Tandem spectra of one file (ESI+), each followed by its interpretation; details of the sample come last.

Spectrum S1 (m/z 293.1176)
big peaks, >30%: 161.0597 [C10H9O2+]	133.0646 [C9H9O+]	131.0489 [C9H7O+] | mid-size peaks, 5-30%: 263.1072 [C18H15O2+ loss of CH2O]	235.1119 [C17H15O+ loss of C2H2O2]	186.0678	173.0598 [C11H9O2+]	149.0596 [C9H9O2+]	145.0648 [C10H9O+]	135.0438 [C8H7O2+]	121.0645 [C8H9O+]	107.0488 [C7H7O+]	105.0696 [C8H9+]	103.0539 [C8H7+]
Annotation: The ion is C19H17O3+. Estimated probability 0.99.

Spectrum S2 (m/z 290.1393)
big peaks, >30%: 191.0702 [C11H11O3+ loss of C5H9NO] | mid-size peaks, 5-30%: 163.0753 [C10H11O2+] | small peaks, <5%: 176.0469	160.0517	148.0517	133.0647	132.0568	105.0698
Annotation: The ion is C16H20NO4+. Class: Cinnamic acids and derivatives. Estimated probability 1.00.

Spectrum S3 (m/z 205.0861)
big peaks, >30%: 187.0754 [C12H11O2+ loss of H2O]	157.0647 [C11H9O+ loss of CH4O2]	145.0646 [C10H9O+ loss of C2H4O2]	129.0697 [C10H9+ loss of C2H4O3]	117.0697 [C9H9+ loss of C3H4O3] | mid-size peaks, 5-30%: 175.0754 [C11H11O2+ loss of CH2O]	174.0676 [C11H10O2+•]	147.0802	144.0569	135.0439 [C8H7O2+ loss of C4H6O]	131.0490	128.0620	119.0854 [C9H11+ loss of C3H2O3] | small peaks, <5%: 172.0520
Annotation: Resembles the [M+H-H2O]+ spectrum of 1-[3-hydroxy-2-(2-hydroxypropan-2-yl)-2,3-dihydro-1-benzofuran-5-yl]ethanone (CC(=O)c1ccc2c(c1)C(O)C(C(C)(C)O)O2, m/z 219.1016); the precursor differs by -CH2. That gives C12H13O3+. Treat the relationship as a lead only.

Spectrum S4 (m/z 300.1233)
big peaks, >30%: 232.0968 [C13H14NO3+ loss of C4H4O] | mid-size peaks, 5-30%: 242.0822	217.0729 [C12H11NO3+•]	202.0491 [C11H8NO3+ loss of C6H10O]	200.8635	112.8465	81.0331 [C5H5O+]	55.9204
Annotation: Likely formula C17H17NO4 ([M+H]+, ion C17H18NO4+). Estimated probability 0.94.

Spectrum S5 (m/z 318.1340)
big peaks, >30%: 221.0809 [C12H13O4+ from *C(=O)C=Cc1cc(OC)c(OC)c(OC)c1]	193.0860 [C11H13O3+ from *C=Cc1cc(OC)c(OC)c(OC)c1]	190.0624 [C11H10O3+•] | mid-size peaks, 5-30%: 206.0574 [C11H10O4+•]	191.0338 [C10H7O4+]	178.0625	162.0675 | small peaks, <5%: 222.0843	191.0697 [C11H11O3+]	189.0546 [C11H9O3+]	176.0471	175.0392 [C10H7O3+]	163.0389 [C9H7O3+ caffeoyl acylium]	147.0439 [C9H7O2+ coumaroyl acylium]
Annotation: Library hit: Piperlongumine; C17H19NO5; [M+H]+; COc1cc(C=CC(=O)N2CCC=CC2=O)cc(OC)c1OC. Class: Phenylpropanoids and polyketides > Cinnamic acids and derivatives.

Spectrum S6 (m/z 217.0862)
big peaks, >30%: 157.0645 [C11H9O+ loss of C2H4O2]	141.0696 [C11H9+ loss of C2H4O3]	129.0696 [C10H9+ loss of C3H4O3] | mid-size peaks, 5-30%: 199.0751 [C13H11O2+ loss of H2O]	187.0752 [C12H11O2+ loss of CH2O]	186.0674	173.0597 [C11H9O2+ loss of C2H4O]	172.0518	169.0646 [C12H9O+ loss of CH4O2]	159.0802 [C11H11O+ loss of C2H2O2]	131.0853 [C10H11+ loss of C3H2O3]	128.0618	115.0540 [C9H7+]	91.0540 [C7H7+]
Annotation: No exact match. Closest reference: 1-[3-hydroxy-2-(2-hydroxypropan-2-yl)-2,3-dihydro-1-benzofuran-5-yl]ethanone, CC(=O)c1ccc2c(c1)C(O)C(C(C)(C)O)O2 ([M+H-H2O]+ 219.1016), shifted by -2.0157 (-H2). Ion formula C13H13O3+. The scaffold is a hypothesis.

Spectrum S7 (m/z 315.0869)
big peaks, >30%: 315.0865 [C17H15O6+ (precursor)]	300.0633 [C16H12O6+•] | mid-size peaks, 5-30%: 272.0684 [C15H12O5+•]	94.8951 | small peaks, <5%: 139.1396
Annotation: The ion is C17H15O6+. Class: Flavonoids. Estimated probability 1.00.
Chance of each structure for C17H14O6 [M+H]+: Ermanin, COc1ccc(-c2oc3cc(O)cc(O)c3c(=O)c2OC)cc1: 9%; Pectolinarigenin, COc1ccc(-c2cc(=O)c3c(O)c(OC)c(O)cc3o2)cc1: 9%; COc1cc(-c2cc(=O)c3c(O)c(OC)ccc3o2)ccc1O: 6%; Pilloin, COc1cc(O)c2c(=O)cc(-c3ccc(OC)c(O)c3)oc2c1: 6%; something else: 70%

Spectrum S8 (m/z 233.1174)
big peaks, >30%: 203.1065 [C13H15O2+ loss of CH2O]	188.0830 [C12H12O2+•]	173.0596 [C11H9O2+ loss of C3H8O]	172.0881 [C12H12O+•] | mid-size peaks, 5-30%: 215.1065 [C14H15O2+ loss of H2O]	200.0830 [C13H12O2+•]	185.0596 [C12H9O2+ loss of C2H8O]	184.0882 [C13H12O+•]	174.1038 [C12H14O+•]	171.0802 [C12H11O+ loss of C2H6O2]	169.0646 [C12H9O+ loss of C2H8O2]	159.0802 [C11H11O+ loss of C3H6O2]	158.0724	157.0646 [C11H9O+ loss of C3H8O2]
Annotation: The ion is C14H17O3+. Estimated probability 1.00.

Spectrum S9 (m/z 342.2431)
big peaks, >30%: 215.1069 [C14H15O2+]	201.0912 [C13H13O2+]	175.0756 [C11H11O2+]	173.0599 [C11H9O2+]	161.0598 [C10H9O2+]	149.0597 [C9H9O2+]	137.0597 [C8H9O2+]	123.0440 [C7H7O2+]	95.0855 [C7H11+]	93.0698 [C7H9+]	81.0699 [C6H9+]	79.0542 [C6H7+]	67.0542 [C5H7+] | mid-size peaks, 5-30%: 163.0755 [C10H11O2+]
Annotation: The ion is C22H32NO2+. Estimated probability 0.99.

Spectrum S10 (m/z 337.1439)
big peaks, >30%: 177.0909 [C11H13O2+]	165.0908 [C10H13O2+]	161.0593 [C10H9O2+]	151.0750 [C9H11O2+]	149.0594 [C9H9O2+] | mid-size peaks, 5-30%: 306.1269	248.1203	208.1940	189.0912 [C12H13O2+]	173.0594 [C11H9O2+]	150.0675 [C9H10O2+•]	146.0725 [C10H10O+•]	135.0439 [C8H7O2+]	131.0494 [C9H7O+]
Annotation: The ion is C21H21O4+. Estimated probability 0.97.

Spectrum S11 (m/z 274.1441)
big peaks, >30%: 191.0703 [C11H11O3+ loss of C5H9N] | mid-size peaks, 5-30%: 186.1277 [C13H16N+ loss of C3H4O3]	175.0390 [C10H7O3+ loss of C6H13N]	169.1010 [C13H13+]	163.0751 [C10H11O2+]	147.0437 [C9H7O2+]	119.0489 [C8H7O+]	110.0596 [C6H8NO+] | small peaks, <5%: 207.0660	176.0461	148.0517	82.0647	82.0284	67.0538
Annotation: Likely formula C16H19NO3 ([M+H]+, ion C16H20NO3+). Class: Cinnamic acids and derivatives. Estimated probability 0.98.
Chance of each structure for C16H19NO3 [M+H]+: COc1ccc(C=CC(=O)N2CC=CCC2)cc1OC (in silico): 19%; something else: 81%

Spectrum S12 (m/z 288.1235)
big peaks, >30%: 191.0703 [C11H11O3+ loss of C5H7NO] | mid-size peaks, 5-30%: 163.0753 [C10H11O2+] | small peaks, <5%: 176.0471	167.0340	160.0518	148.0515	147.0441	133.0647	132.0570	105.0695
Annotation: The ion is C16H18NO4+. Class: Cinnamic acids and derivatives. Estimated probability 1.00.
